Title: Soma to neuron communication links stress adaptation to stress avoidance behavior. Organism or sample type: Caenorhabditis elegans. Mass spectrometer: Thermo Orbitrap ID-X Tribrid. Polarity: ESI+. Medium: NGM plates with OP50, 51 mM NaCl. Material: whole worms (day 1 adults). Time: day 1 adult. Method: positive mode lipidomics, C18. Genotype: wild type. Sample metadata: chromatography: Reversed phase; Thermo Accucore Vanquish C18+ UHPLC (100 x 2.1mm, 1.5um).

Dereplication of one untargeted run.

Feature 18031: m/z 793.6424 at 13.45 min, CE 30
86.096 : 3;
184.073 : 100 C5H15NO4P+
Interpretation: C43H90N2O8P+; most likely C43H86NO8P as [M+NH4]+. No structure assigned. Likely class: Glycerophospholipids.

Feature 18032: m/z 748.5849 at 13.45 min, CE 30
86.096 : 2;
184.073 : 100 C5H15NO4P+
Interpretation: C41H83NO8P+; most likely C41H82NO8P as [M+H]+. No structure assigned.

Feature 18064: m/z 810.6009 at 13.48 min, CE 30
86.096 : 3;
184.073 : 100 C5H15NO4P+
Interpretation: Level 3: PC 38:4 | C46H84NO8P | [M+H]+.

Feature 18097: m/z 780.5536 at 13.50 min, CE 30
83.085 : 5 C6H11+;
91.054 : 8 C7H7+;
93.070 : 7 C7H9+;
95.085 : 14 C7H11+;
97.101 : 7 C7H13+;
105.070 : 6 C8H9+;
109.101 : 11 C8H13+;
117.070 : 6 C9H9+;
119.085 : 9 C9H11+;
121.101 : 5 C9H13+;
131.085 : 8 C10H11+;
145.101 : 6 C11H13+;
184.073 : 6 C5H15NO4P+;
201.164 : 5 C15H21+;
353.305 : 13 C22H41O3+;
355.320 : 53 C22H43O3+;
639.534 : 100 C42H71O4+;
640.537 : 11
Interpretation: Composition C44H79NO8P+; not identified further. Likely class: Glycerophospholipids.

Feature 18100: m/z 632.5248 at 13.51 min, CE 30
72.092 : 10;
81.070 : 12 C6H9+;
83.085 : 13 C6H11+;
95.085 : 22 C7H11+;
119.086 : 14 C9H11+;
121.100 : 18 C9H13+;
129.045 : 11;
133.101 : 14 C10H13+;
135.117 : 14 C10H15+;
161.133 : 19;
175.149 : 14 C13H19+;
183.020 : 11;
241.195 : 19 C18H25+;
259.206 : 26 C18H27O+;
333.242 : 29 C21H33O3+;
339.289 : 100 C21H39O3+;
525.290 : 13
Interpretation: Ion formula probably C39H70NO5+.

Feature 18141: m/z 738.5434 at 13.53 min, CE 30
79.054 : 3;
81.070 : 9 C6H9+;
93.070 : 6 C7H9+;
95.085 : 13 C7H11+;
105.069 : 3;
107.085 : 5 C8H11+;
109.101 : 5 C8H13+;
119.085 : 4;
121.101 : 9 C9H13+;
135.118 : 4;
280.299 : 5 C19H38N+;
361.273 : 100 C23H37O3+;
362.277 : 5;
378.277 : 21 C26H36NO+;
603.701 : 3;
642.610 : 4
Interpretation: Composition C42H77NO7P+; not identified further. Likely class: Glycerophospholipids.

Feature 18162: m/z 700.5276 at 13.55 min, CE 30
88.112 : 52 C5H14N+;
95.086 : 8 C7H11+;
309.242 : 100 C19H33O3+;
392.293 : 13;
492.444 : 9;
539.638 : 8
Interpretation: C39H75NO7P+; most likely C39H74NO7P as [M+H]+. No structure assigned.

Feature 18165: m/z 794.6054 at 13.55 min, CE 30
86.096 : 3;
184.073 : 100 C5H15NO4P+;
653.550 : 3
Interpretation: [M+H]+ of PC O-38:5, C46H84NO7P (rule-based lipid annotation). Sum composition; the individual chains are not resolved.

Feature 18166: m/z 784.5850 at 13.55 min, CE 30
83.085 : 4;
93.070 : 3;
95.085 : 10 C7H11+;
97.101 : 3;
107.085 : 2;
109.101 : 7 C8H13+;
111.117 : 2;
121.101 : 4 C9H13+;
123.117 : 5 C9H15+;
135.117 : 3;
137.133 : 2;
149.132 : 3;
170.057 : 28 C4H13NO4P+;
184.073 : 8 C5H15NO4P+;
263.236 : 5 C18H31O+;
279.267 : 2;
615.534 : 100 C40H71O4+;
616.539 : 12
Interpretation: C44H83NO8P+; most likely C44H82NO8P as [M+H]+. No structure assigned. Likely class: Glycerophospholipids.
Candidates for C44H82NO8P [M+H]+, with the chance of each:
CCCCCC=CCC=CCCCCCCCC(=O)OCC(COP(=O)(O)OCCN(C)C)OC(=O)CCCCCCCCC=CCCCCCCCC (in silico): 10%
not listed: 90%

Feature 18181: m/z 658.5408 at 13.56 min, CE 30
81.070 : 35 C6H9+;
83.086 : 18 C6H11+;
89.060 : 39;
90.924 : 18;
95.085 : 31 C7H11+;
109.102 : 27 C8H13+;
121.101 : 21 C9H13+;
123.116 : 19 C9H15+;
133.086 : 47;
135.118 : 25;
165.091 : 52 C10H13O2+;
175.147 : 33 C13H19+;
221.154 : 20 C14H21O2+;
335.261 : 25;
337.273 : 100 C21H37O3+;
361.273 : 73 C23H37O3+;
363.289 : 27 C23H39O3+;
392.307 : 34
Interpretation: C41H72NO5+; most likely C41H68O5 as [M+NH4]+. No structure assigned. Likely class: Glycerolipids.

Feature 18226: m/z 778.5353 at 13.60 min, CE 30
120.966 : 62;
164.008 : 85 C2H8NNaO4P+;
183.923 : 11;
184.074 : 12 C12H10NO+;
196.016 : 8;
209.131 : 9;
210.918 : 9;
262.988 : 9;
289.220 : 10;
339.289 : 91 C21H39O3+;
615.535 : 54 C40H71O4+;
637.516 : 100;
638.523 : 11 C36H74NNaO4P+;
735.495 : 33;
778.529 : 19 precursor
Interpretation: Composition C42H78NNaO8P+; not identified further. Likely class: Glycerophospholipids.

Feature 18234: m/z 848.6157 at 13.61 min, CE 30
184.073 : 100 C5H15NO4P+
Interpretation: Ion formula probably C49H87NO8P+.

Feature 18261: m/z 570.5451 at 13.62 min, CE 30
89.060 : 97;
133.086 : 100;
186.095 : 24;
250.251 : 25;
286.274 : 85 C17H36NO2+;
304.285 : 28;
462.024 : 26;
552.537 : 75;
570.541 : 24 precursor
Interpretation: C35H72NO4+; most likely C35H71NO4 as [M+H]+. No structure assigned. Likely class: Sphingolipids.

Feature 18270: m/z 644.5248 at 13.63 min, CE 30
81.070 : 13 C6H9+;
93.070 : 7 C7H9+;
95.085 : 13 C7H11+;
97.101 : 8 C7H13+;
107.085 : 9 C8H11+;
109.101 : 8 C8H13+;
117.070 : 8 C9H9+;
119.086 : 8 C9H11+;
121.101 : 12 C9H13+;
131.085 : 13 C10H11+;
135.116 : 12 C10H15+;
145.100 : 8 C11H13+;
159.117 : 8 C12H15+;
201.163 : 17 C15H21+;
267.210 : 12 C20H27+;
285.220 : 9 C20H29O+;
325.273 : 100 C20H37O3+;
359.257 : 19 C23H35O3+
Interpretation: C40H70NO5+; most likely C40H66O5 as [M+NH4]+. No structure assigned. Likely class: Glycerolipids.

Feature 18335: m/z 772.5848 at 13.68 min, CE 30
81.070 : 7 C6H9+;
83.085 : 6 C6H11+;
95.085 : 11 C7H11+;
97.101 : 6 C7H13+;
109.101 : 8 C8H13+;
111.117 : 3;
121.101 : 5 C9H13+;
123.116 : 3;
135.116 : 5 C10H15+;
149.132 : 3;
170.057 : 26 C4H13NO4P+;
184.073 : 13 C5H15NO4P+;
247.242 : 3;
265.252 : 11 C18H33O+;
603.534 : 100 C39H71O4+;
604.537 : 12
Interpretation: C43H83NO8P+; most likely C43H82NO8P as [M+H]+. No structure assigned. Likely class: Glycerophospholipids.
Candidates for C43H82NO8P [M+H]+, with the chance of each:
CCCCCCCCC=CCCCCCCCC(=O)OCC(COP(=O)(O)OCCN(C)C)OC(=O)CCCCCCCC=CCCCCCCCC: 12%
not listed: 88%

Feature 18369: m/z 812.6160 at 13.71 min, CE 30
86.096 : 3;
184.073 : 100 C5H15NO4P+
Interpretation: [M+H]+ of PC 38:3, C46H86NO8P.

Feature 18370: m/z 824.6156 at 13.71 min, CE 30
184.073 : 100 C5H15NO4P+
Interpretation: C47H87NO8P+; most likely C47H86NO8P as [M+H]+. No structure assigned. Likely class: Glycerophospholipids.

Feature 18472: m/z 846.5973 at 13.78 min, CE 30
95.085 : 4;
146.982 : 88 C2H5NaO4P+;
184.073 : 15;
185.077 : 2;
481.267 : 3;
491.255 : 4;
641.550 : 25 C42H73O4+;
642.551 : 3;
663.532 : 100;
664.536 : 9;
787.524 : 42 C44H77NaO8P+;
788.531 : 5;
846.598 : 28 precursor
Interpretation: Ion formula probably C47H86NNaO8P+.

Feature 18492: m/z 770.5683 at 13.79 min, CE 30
86.096 : 3;
184.073 : 100 C5H15NO4P+
Interpretation: C43H81NO8P+; most likely C43H80NO8P as [M+H]+. No structure assigned. Likely class: Glycerophospholipids.

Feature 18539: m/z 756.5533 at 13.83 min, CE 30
81.070 : 10 C6H9+;
83.085 : 4 C6H11+;
93.070 : 3;
95.085 : 11 C7H11+;
97.101 : 4 C7H13+;
109.101 : 8 C8H13+;
121.101 : 4;
123.117 : 5 C9H15+;
135.116 : 4 C10H15+;
149.132 : 3;
184.073 : 3;
263.236 : 4 C18H31O+;
279.268 : 3;
306.279 : 4;
337.273 : 3;
353.304 : 2;
615.534 : 100 C40H71O4+;
616.537 : 11
Interpretation: Level 3: PE 37:3 | C42H78NO8P | [M+H]+. Sum composition; the individual chains are not resolved.
